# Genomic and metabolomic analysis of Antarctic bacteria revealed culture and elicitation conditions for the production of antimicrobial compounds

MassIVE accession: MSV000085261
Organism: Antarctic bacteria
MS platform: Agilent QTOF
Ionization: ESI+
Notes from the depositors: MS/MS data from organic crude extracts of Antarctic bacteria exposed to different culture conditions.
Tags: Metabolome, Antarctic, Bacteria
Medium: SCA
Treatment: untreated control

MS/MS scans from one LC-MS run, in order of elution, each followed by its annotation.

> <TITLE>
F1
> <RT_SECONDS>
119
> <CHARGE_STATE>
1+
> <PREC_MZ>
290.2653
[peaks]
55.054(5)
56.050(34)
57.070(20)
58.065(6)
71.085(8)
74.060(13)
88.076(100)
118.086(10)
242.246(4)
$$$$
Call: Composition C16H36NO3+; not identified further. Likely class: Organonitrogen compounds. Confidence 0.97.
Assigned peaks: 55.054 C4H7+; 56.050 C3H6N+; 57.070 C4H9+; 58.065 C3H8N+; 71.085 C5H11+; 74.060 C3H8NO+; 88.076 C4H10NO+; 118.086 C5H12NO2+ (C11H24O lost); 242.246 C15H32NO+ (CH4O2 lost)
Chance of each structure for C16H36NO3 [M]+: dodecyl-hydroxy-bis(2-hydroxyethyl)azanium, CCCCCCCCCCCC[N+](O)(CCO)CCO (0.30); not listed (0.70)

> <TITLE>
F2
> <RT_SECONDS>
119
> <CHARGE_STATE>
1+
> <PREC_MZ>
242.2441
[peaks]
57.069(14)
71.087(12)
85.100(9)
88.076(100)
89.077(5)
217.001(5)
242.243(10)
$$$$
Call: Ion C15H32NO+, likely [M+H]+ of C15H31NO; structure open. Confidence 0.93.
Assigned peaks: 57.069 C4H9+ (C11H23NO lost); 71.087 C5H11+ (C10H21NO lost); 85.100 C6H13+ (C9H19NO lost); 88.076 C4H10NO+ (C11H22 lost)

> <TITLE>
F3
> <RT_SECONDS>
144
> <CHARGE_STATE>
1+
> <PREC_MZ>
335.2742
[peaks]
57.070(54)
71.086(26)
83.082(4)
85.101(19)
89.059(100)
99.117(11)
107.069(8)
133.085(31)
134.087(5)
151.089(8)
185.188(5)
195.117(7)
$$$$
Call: Ion C18H39O5+, likely [M+H]+ of C18H38O5; structure open. Likely class: Organooxygen compounds. Confidence 0.92.
Assigned peaks: 57.070 C4H9+; 71.086 C5H11+; 85.101 C6H13+; 99.117 C7H15+; 107.069 C4H11O3+; 185.188 C12H25O+ (C6H14O4 lost)
Chance of each structure for C18H38O5 [M+H]+: CCCCCCCCOCC(C)OCC(C)OCCOCCO (in silico) (0.06); 2-[2-[2-(2-decoxyethoxy)ethoxy]ethoxy]ethanol, CCCCCCCCCCOCCOCCOCCOCCO (0.06); CCCCC(CC)COCC(C)OCC(C)OCCOCCO (in silico) (0.05); not listed (0.83)

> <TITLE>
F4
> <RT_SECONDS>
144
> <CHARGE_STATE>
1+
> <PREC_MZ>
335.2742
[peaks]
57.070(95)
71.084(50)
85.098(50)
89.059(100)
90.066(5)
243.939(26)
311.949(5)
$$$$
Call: Ion C18H39O5+, likely [M+H]+ of C18H38O5; structure open. Likely class: Organooxygen compounds. Confidence 0.97.
Assigned peaks: 57.070 C4H9+; 71.084 C5H11+
Chance of each structure for C18H38O5 [M+H]+: 2-[2-[2-(2-decoxyethoxy)ethoxy]ethoxy]ethanol, CCCCCCCCCCOCCOCCOCCOCCO (0.46); 2-[2-[2-[2-(3-methylnonoxy)ethoxy]ethoxy]ethoxy]ethanol, CCCCCCC(C)CCOCCOCCOCCOCCO (0.06); not listed (0.48)

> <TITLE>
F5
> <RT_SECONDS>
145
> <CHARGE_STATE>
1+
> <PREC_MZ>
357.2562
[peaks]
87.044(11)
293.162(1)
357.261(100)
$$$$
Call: Ion C18H38NaO5+, likely [M+Na]+ of C18H38O5; structure open. Likely class: Organooxygen compounds. Another ion of the same compound would help confirm this. Confidence 0.90.
Assigned peaks: 87.044 C4H7O2+; 357.261 C18H38NaO5+ precursor

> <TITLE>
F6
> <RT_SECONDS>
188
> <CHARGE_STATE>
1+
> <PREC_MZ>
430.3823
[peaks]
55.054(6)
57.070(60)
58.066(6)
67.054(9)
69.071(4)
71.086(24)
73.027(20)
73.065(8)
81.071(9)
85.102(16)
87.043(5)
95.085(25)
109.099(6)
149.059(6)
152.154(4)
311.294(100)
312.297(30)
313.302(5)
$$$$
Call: Composition C25H52NO4+; not identified further. Confidence 0.93.
Assigned peaks: 55.054 C4H7+; 57.070 C4H9+; 58.066 C3H8N+; 67.054 C5H7+; 69.071 C5H9+; 71.086 C5H11+; 73.027 C3H5O2+; 73.065 C4H9O+; 81.071 C6H9+; 85.102 C6H13+; 87.043 C4H7O2+; 95.085 C7H11+; 109.099 C8H13+; 311.294 C20H39O2+ (C5H13NO2 lost)
Chance of each structure for C25H52NO4 [M]+: bis(2-hydroxyethyl)-methyl-(2-octadecanoyloxyethyl)azanium, CCCCCCCCCCCCCCCCCC(=O)OCC[N+](C)(CCO)CCO (0.36); not listed (0.64)

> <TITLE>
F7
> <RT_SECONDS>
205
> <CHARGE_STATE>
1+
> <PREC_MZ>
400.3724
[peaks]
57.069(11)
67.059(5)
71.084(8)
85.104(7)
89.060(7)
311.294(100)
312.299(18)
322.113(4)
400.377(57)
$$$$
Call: Composition C24H50NO3+; not identified further. Confidence 0.98.
Assigned peaks: 57.069 C4H9+; 71.084 C5H11+; 311.294 C20H39O2+ (C4H11NO lost); 400.377 C24H50NO3+ precursor
Chance of each structure for C24H50NO3 [M]+: 2-hydroxyethyl-dimethyl-(2-octadecanoyloxyethyl)azanium, CCCCCCCCCCCCCCCCCC(=O)OCC[N+](C)(C)CCO (0.42); not listed (0.58)

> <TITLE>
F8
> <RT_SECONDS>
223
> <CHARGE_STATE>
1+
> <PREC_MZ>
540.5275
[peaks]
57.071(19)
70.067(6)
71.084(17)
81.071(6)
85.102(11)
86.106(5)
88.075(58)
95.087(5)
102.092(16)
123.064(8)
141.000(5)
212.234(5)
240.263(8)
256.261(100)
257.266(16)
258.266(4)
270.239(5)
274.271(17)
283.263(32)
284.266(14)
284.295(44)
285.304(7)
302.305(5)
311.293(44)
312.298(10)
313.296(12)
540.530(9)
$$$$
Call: Composition C34H70NO3+; not identified further. Likely class: Fatty Acyls. Confidence 0.95.
Assigned peaks: 57.071 C4H9+; 71.084 C5H11+; 81.071 C6H9+; 85.102 C6H13+; 88.075 C4H10NO+; 95.087 C7H11+; 102.092 C5H12NO+; 256.261 C16H34NO+; 274.271 C16H36NO2+; 283.263 C18H35O2+; 284.295 C18H38NO+; 302.305 C18H40NO2+; 311.293 C20H39O2+; 540.530 C34H70NO3+ precursor

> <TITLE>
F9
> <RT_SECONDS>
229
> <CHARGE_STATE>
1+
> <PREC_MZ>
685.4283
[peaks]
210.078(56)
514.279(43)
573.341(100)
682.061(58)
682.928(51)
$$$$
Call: Composition C42H63NaO4P+; not identified further. Another ion of the same compound would help confirm this. Confidence 0.95.
Assigned peaks: 573.341 C35H51NaO3P+ (C7H12O lost)

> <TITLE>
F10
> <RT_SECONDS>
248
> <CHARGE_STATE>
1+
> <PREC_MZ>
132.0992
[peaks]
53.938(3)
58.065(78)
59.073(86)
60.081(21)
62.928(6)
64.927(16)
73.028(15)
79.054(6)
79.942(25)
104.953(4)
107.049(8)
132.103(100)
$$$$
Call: Ion C6H14NO2+, likely [M+H]+ of C6H13NO2; structure open. Confidence 0.91.
Assigned peaks: 58.065 C3H8N+ (C3H6O2 lost); 60.081 C3H10N+ (C3H4O2 lost); 73.028 C3H5O2+ (C3H9N lost); 79.054 C6H7+ (2 H2O + NH3 lost); 132.103 C6H14NO2+ precursor
Chance of each structure for C6H13NO2 [M+H]+: Alanine betaine, CC(C(=O)[O-])[N+](C)(C)C (0.11); not listed (0.89)
